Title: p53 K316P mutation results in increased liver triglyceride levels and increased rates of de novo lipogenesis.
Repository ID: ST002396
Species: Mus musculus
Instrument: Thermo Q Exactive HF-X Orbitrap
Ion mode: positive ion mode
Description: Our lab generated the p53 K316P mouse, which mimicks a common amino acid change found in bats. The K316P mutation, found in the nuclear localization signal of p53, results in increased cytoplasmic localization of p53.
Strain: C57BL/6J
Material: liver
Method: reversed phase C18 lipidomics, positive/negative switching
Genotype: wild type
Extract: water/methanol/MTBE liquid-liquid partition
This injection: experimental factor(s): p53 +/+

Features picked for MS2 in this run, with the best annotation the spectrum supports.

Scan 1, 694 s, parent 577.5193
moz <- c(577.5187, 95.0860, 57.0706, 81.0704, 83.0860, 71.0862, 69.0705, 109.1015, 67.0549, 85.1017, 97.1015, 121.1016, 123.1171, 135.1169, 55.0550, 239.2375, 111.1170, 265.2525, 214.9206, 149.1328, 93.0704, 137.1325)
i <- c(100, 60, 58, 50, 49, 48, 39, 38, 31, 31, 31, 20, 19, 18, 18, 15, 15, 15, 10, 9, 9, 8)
Best ion formula, uncertain: C37H69O4+.

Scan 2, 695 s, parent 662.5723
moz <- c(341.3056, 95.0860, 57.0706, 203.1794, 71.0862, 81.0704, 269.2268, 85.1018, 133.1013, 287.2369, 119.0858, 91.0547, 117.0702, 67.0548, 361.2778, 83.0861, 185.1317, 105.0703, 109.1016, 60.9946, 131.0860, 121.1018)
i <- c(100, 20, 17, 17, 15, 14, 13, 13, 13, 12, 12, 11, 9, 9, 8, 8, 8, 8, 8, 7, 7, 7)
[M+NH4]+ of C41H72O5. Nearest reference: DG 18:0_20:4; the fit is partial.

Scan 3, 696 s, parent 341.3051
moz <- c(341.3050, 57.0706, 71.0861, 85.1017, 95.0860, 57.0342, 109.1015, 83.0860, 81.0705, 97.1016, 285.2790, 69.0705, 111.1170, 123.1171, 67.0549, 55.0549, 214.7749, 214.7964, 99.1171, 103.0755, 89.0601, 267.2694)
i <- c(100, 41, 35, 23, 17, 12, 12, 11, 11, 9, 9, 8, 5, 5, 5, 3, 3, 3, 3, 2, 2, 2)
Ion formula C21H41O3+; adduct and structure open. Estimated probability 1.00. Co-elutes with 2, which gives this ion as a fragment: possibly formed in the source.

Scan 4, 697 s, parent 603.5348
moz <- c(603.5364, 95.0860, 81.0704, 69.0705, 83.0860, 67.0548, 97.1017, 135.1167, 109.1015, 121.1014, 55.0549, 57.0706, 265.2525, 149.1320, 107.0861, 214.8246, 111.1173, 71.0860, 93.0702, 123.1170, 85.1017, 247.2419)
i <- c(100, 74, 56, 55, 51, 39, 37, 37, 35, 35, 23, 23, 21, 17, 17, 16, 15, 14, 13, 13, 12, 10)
Ion C39H71O4+, likely [M+H-H2O]+ of C39H72O5; structure open. Estimated probability 0.94.

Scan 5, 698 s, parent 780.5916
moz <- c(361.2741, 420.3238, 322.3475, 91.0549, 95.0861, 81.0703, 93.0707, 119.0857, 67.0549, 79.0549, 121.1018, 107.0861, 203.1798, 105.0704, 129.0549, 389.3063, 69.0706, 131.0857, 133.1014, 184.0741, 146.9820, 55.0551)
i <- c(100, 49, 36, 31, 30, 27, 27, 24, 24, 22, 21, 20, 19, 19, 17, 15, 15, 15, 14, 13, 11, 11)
Ion formula C45H83NO7P+; adduct and structure open. Estimated probability 1.00.

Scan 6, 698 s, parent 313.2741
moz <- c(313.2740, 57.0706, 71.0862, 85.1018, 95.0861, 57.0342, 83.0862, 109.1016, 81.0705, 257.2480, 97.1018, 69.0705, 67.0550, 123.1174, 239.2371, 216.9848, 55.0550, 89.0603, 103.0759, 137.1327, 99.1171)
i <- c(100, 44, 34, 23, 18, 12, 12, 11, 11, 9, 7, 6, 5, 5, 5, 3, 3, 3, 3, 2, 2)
Ion formula C19H37O3+; adduct and structure open. Estimated probability 1.00.

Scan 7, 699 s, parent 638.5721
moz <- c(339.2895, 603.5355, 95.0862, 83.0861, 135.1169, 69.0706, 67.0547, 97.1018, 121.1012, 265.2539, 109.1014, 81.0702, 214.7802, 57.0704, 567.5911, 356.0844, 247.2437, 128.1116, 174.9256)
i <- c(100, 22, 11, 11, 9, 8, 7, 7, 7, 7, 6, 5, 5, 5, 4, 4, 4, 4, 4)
Fragments are those of a diacylglycerol. Mass fits DG 18:1_18:1, C39H72O5, as [M+NH4]+.

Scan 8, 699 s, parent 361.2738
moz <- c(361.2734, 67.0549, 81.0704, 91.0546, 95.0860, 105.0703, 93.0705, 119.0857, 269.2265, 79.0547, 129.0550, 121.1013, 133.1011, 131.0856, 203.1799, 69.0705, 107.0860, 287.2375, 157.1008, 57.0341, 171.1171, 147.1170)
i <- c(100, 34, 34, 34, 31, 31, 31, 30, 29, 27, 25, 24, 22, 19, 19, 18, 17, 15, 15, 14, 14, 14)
Ion formula C23H37O3+; adduct and structure open. Estimated probability 1.00.

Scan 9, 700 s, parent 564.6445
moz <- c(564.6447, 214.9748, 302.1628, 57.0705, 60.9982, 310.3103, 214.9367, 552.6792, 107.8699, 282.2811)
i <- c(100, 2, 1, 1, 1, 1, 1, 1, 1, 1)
No confident match or formula.

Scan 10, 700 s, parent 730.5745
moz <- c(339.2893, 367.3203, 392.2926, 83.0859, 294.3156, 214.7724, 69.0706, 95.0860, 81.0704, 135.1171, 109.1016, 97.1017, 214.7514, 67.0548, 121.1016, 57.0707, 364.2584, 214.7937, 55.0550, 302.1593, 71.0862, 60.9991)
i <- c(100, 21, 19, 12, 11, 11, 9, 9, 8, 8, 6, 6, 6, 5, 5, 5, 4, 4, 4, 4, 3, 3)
Ion formula C41H81NO7P+; adduct and structure open. Likely class: Glycerophospholipids. Estimated probability 1.00.

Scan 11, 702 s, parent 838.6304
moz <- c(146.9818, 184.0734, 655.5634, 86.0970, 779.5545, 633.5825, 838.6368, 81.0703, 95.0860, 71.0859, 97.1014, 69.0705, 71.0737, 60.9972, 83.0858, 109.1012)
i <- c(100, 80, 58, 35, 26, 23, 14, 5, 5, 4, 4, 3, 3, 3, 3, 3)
Lipid PC 38:1 (C46H90NO8P, [M+Na]+); chains and positions are not fixed. This ion alone may not settle the call. Estimated probability 0.93.

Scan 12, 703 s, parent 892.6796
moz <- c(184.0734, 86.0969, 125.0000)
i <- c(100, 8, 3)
Lipid PC 44:5 (C52H94NO8P, [M+H]+); chains and positions are not fixed. Estimated probability 0.94.

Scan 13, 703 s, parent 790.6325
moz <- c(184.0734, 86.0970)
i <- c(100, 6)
Ion formula C44H89NO8P+; adduct and structure open. Likely class: Glycerophospholipids. Estimated probability 1.00.

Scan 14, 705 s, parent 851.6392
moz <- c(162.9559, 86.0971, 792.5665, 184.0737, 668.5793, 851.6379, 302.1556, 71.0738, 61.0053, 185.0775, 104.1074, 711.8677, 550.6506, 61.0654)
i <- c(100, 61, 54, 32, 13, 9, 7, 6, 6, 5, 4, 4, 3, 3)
Lipid SM 42:2;O2 (C47H93N2O6P, [M+K]+); chains and positions are not fixed. This ion alone may not settle the call. Estimated probability 0.93.

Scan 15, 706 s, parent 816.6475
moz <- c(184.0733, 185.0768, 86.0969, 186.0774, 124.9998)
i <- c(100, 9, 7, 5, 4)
[M+H]+ of PC 38:1, C46H90NO8P (rule-based lipid annotation).

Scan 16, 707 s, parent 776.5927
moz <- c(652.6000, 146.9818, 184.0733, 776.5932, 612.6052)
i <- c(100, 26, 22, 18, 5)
No annotation.

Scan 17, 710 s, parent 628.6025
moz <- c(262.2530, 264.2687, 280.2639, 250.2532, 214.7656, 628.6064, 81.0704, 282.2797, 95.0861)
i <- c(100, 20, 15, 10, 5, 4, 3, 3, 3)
Ion formula C42H78NO2+; adduct and structure open. Estimated probability 0.99.

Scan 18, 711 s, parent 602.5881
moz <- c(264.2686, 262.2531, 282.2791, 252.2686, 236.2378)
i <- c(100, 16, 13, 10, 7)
Lipid: Cer 18:1;O2/22:1 (C40H77NO3, [M+H-H2O]+).

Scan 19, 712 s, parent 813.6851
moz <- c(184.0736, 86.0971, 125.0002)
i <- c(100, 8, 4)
sphingomyelin; SM 42:2;O2; C47H93N2O6P; [M+H]+. Only the total of carbons and double bonds is known.

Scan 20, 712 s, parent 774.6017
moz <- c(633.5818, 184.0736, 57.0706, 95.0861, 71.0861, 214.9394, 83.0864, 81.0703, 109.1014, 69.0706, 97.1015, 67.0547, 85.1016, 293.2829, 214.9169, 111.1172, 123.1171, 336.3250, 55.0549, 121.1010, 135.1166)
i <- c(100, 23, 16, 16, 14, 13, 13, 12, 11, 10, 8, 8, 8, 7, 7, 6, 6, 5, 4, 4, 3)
Ion formula C43H85NO8P+; adduct and structure open. Estimated probability 1.00.

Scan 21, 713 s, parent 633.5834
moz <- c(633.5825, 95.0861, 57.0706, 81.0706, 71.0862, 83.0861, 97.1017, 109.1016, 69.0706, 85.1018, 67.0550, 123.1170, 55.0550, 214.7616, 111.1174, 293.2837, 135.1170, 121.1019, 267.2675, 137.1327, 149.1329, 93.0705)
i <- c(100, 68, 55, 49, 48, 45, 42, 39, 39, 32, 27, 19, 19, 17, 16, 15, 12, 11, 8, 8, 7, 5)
Ion formula C41H77O4+; adduct and structure open. Estimated probability 0.93. May be an in-source fragment of 20.

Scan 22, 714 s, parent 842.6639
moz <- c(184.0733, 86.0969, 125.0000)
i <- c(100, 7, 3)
phosphatidylcholine; PC 40:2; C48H92NO8P; [M+H]+.

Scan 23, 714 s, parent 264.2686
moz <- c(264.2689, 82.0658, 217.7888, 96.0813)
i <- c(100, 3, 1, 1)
Ion formula C18H34N+; adduct and structure open. Estimated probability 0.99.

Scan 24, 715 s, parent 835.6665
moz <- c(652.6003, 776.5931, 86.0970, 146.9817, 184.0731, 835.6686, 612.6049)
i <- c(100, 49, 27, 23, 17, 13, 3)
Lipid SM 42:2;O2 (C47H93N2O6P, [M+Na]+); chains and positions are not fixed. Estimated probability 0.95.

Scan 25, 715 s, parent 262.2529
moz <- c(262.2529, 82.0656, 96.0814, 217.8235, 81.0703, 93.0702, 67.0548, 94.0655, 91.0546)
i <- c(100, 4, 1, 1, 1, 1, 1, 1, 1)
Ion formula C18H32N+; adduct and structure open. Estimated probability 0.99.
